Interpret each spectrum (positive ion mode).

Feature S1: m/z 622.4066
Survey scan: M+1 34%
abundant | 184.0733 [C5H15NO4P+]
low abundance | 86.0969 [C5H12N+]	268.2348
Annotation: C31H61NO9P+; most likely C31H61NO9P as [M]+. No structure assigned. Retention 1.8 min. Energy setting: 30.

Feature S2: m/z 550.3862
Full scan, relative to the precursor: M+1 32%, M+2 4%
abundant | 104.1076 [C5H14NO+]	184.0734 [C5H15NO4P+]
less abundant | 86.0968 [C5H12N+]	550.3866 [C28H57NO7P+ (precursor)]
low abundance | 118.9416	402.4619	424.8323	532.3804 [C28H55NO6P+ (loss of H2O)]
Annotation: LPC 20:1, C28H56NO7P, [M+H]+; lysophosphatidylcholine by its class-specific fragments. Retention 1.8 min. Energy setting: 30.

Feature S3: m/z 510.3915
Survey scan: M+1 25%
abundant | 104.1075 [C5H14NO+]
less abundant | 184.0733 [C5H15NO4P+]	510.3906 [C26H57NO6P+ (precursor)]
low abundance | 86.0972 [C5H12N+]	125.0001 [C2H6O4P+]
Annotation: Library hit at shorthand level: LPC O-18:0 | C26H56NO6P | [M+H]+. Branching and the place of the chain on the backbone are not determined. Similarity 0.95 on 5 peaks. Retention 1.9 min. Energy setting: 30.

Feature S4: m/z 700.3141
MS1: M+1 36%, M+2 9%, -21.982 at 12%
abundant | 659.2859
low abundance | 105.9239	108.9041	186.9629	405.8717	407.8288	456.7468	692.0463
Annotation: Unknown. Retention 1.9 min. Energy setting: 30.

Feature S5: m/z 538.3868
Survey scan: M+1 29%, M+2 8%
abundant | 104.1075 [C5H14NO+]	184.0733 [C5H15NO4P+]
less abundant | 78.0219	90.0399	183.1049 [C13H13N+•]	196.9632	407.4065	429.0457	448.0933
Annotation: Lipid: LPC 19:0 (C27H56NO7P, [M+H]+). Retention 1.9 min. Energy setting: 30.

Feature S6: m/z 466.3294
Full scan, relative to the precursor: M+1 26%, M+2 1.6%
abundant | 294.3156 [C20H40N+ (loss of C3H9O6P)]
less abundant | 312.3260 [C20H42NO+ (loss of C3H7O5P)]	448.3181	466.3294 [C23H49NO6P+ (precursor)]
low abundance | 84.0815 [C5H10N+]	155.0106 [C3H8O5P+]	392.2920
Annotation: C23H49NO6P+; most likely C23H48NO6P as [M+H]+. No structure assigned. Retention 1.9 min. Energy setting: 30.

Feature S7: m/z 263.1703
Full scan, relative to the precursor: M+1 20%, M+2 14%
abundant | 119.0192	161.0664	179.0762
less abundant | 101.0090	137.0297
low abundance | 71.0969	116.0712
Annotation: Unassigned. Retention 1.9 min. Energy setting: 30.

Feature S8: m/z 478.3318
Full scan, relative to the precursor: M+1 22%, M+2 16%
abundant | 88.1130 [C5H14N+]	102.1284 [C6H16N+]
less abundant | 297.8748	401.3366
low abundance | 59.0611	87.9964	129.0542	238.1438 [C13H20NO3+]
Annotation: The ion is C31H44NO3+. Possibly formed in the source. Retention 1.9 min. Energy setting: 30.

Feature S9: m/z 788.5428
abundant | 184.0730 [C9H12O4+•]
less abundant | 724.7659	771.1845
low abundance | 234.0122
Annotation: The ion is C42H79NO10P+. Retention 2.0 min. Energy setting: 30.

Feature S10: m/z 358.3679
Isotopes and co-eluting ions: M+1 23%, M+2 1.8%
abundant | 358.3678 [C22H48NO2+ (precursor)]
low abundance | 50.9622	57.0709 [C4H9+]	70.0659	71.0864 [C5H11+]	88.0765	106.0865	269.0480	340.3573 [C22H46NO+ (loss of H2O)]
Annotation: The ion is C22H48NO2+. Retention 2.0 min. Energy setting: 30.

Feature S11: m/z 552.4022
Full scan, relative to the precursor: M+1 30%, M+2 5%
abundant | 104.1074 [C5H14NO+]	184.0733 [C5H15NO4P+]
less abundant | 86.0971 [C5H12N+]	552.4023 [C28H59NO7P+ (precursor)]
low abundance | 117.8394	190.9431	223.8121	235.1502 [C18H19+]	351.8969	355.1143	443.5409
Annotation: lysophosphatidylcholine; LPC 20:0; C28H58NO7P; [M+H]+. Retention 2.0 min. Energy setting: 30.

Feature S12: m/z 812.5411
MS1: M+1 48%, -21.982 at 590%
abundant | 184.0736	629.4742 [C39H66O4P+ (loss of C3H14NNaO6)]
less abundant | 86.0973 [C5H12N+]	146.9820 [C2H5NaO4P+]	753.4589
low abundance | 71.9608	159.0859	413.9955	451.3405 [C25H48NaO5+]	528.4993 [C32H66NO4+]
Annotation: The ion is C42H80NNaO10P+. Class: Glycerophospholipids. Another ion of the same compound would help confirm this. Retention 2.1 min. Energy setting: 30.

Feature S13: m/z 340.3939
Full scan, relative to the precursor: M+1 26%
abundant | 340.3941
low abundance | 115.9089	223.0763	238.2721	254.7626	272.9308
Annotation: Unknown. Retention 2.1 min. Energy setting: 30.

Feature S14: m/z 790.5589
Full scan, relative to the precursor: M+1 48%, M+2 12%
abundant | 184.0733 [C5H15NO4P+]
low abundance | 86.0972 [C5H12N+]
Annotation: The ion is C42H81NO10P+. Retention 2.1 min. Energy setting: 30.

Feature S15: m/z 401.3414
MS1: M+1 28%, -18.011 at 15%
abundant | 401.3413 [C27H45O2+ (precursor)]
less abundant | 81.0704 [C6H9+]	95.0863 [C7H11+]	383.3308 [C27H43O+ (loss of H2O)]
low abundance | 59.0614	69.0708 [C5H9+]	83.0861 [C6H11+]	107.0862 [C8H11+]	109.1016 [C8H13+]	111.1172 [C8H15+]	123.1175 [C9H15+]	132.8424	135.1171 [C10H15+]	137.1314	149.1328 [C11H17+]	157.1025 [C12H13+]	159.1168 [C12H15+]	175.1120 [C12H15O+]	253.1943	336.8730	365.3209 [C27H41+ (loss of 2 H2O)]	371.2022
Annotation: The ion is C27H45O2+. Class: Steroids and steroid derivatives. Retention 2.1 min. Energy setting: 30.

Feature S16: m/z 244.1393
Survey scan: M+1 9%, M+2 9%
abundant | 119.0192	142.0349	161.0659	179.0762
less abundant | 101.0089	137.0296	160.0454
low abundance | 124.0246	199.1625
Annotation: Not annotated. Retention 2.2 min. Energy setting: 30.

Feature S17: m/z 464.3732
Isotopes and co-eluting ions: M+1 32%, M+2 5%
abundant | 74.0973 [C4H12N+]
less abundant | 88.1127 [C5H14N+]
Annotation: Tentative composition C28H50NO4+. Retention 2.2 min. Energy setting: 30.

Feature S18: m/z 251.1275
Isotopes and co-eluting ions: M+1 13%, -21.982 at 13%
abundant | 149.0235 [C8H5O3+ (loss of C6H14O)]
less abundant | 59.0501 [C3H7O+ (loss of C11H12O3)]
Annotation: The ion is C14H19O4+. Retention 2.3 min. Energy setting: 30.
Structure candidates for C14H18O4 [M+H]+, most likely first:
0.30 Diisopropyl phthalate, CC(C)OC(=O)c1ccccc1C(=O)OC(C)C
0.10 Monohexyl Phthalate, CCCCCCOC(=O)c1ccccc1C(=O)O
0.10 Dipropyl phthalate, CCCOC(=O)c1ccccc1C(=O)OCCC
0.50 none of these

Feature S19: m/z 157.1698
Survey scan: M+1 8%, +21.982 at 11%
abundant | 157.1701 [C9H21N2+ (precursor)]
low abundance | 87.9170	101.1076 [C5H13N2+ (loss of C4H8)]	139.0122
Annotation: The ion is C9H21N2+. Retention 2.3 min. Energy setting: 30.

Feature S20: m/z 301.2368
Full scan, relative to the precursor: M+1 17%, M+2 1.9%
abundant | 101.0603 [C5H9O2+]	111.0444 [C6H7O2+ (loss of C11H26O2)]	129.0549 [C6H9O3+ (loss of C11H24O)]	147.0650 [C6H11O4+ (loss of C11H22)]
less abundant | 57.0708 [C4H9+]	71.0862 [C5H11+]	171.1013
low abundance | 73.0719	94.8594	136.9400	293.0158
Annotation: C17H33O4+; most likely C17H32O4 as [M+H]+. No structure assigned. Retention 2.3 min. Energy setting: 30.
Structure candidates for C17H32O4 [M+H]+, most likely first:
0.09 6-O-octan-2-yl 1-O-propyl hexanedioate, CCCCCCC(C)OC(=O)CCCCC(=O)OCCC
0.08 6-O-(2-ethylhexyl) 1-O-propyl hexanedioate, CCCCC(CC)COC(=O)CCCCC(=O)OCCC
0.05 6-O-octyl 1-O-propyl hexanedioate, CCCCCCCCOC(=O)CCCCC(=O)OCCC
0.78 none of these

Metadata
Organism or sample type: Homo sapiens
MS platform: Thermo Q Exactive Orbitrap
This injection: extract: methanol; material: whole blood; clinical group: maple syrup urine disease; method: reversed-phase C18, positive mode; disease state: MSUD; sample source: Whole blood
Data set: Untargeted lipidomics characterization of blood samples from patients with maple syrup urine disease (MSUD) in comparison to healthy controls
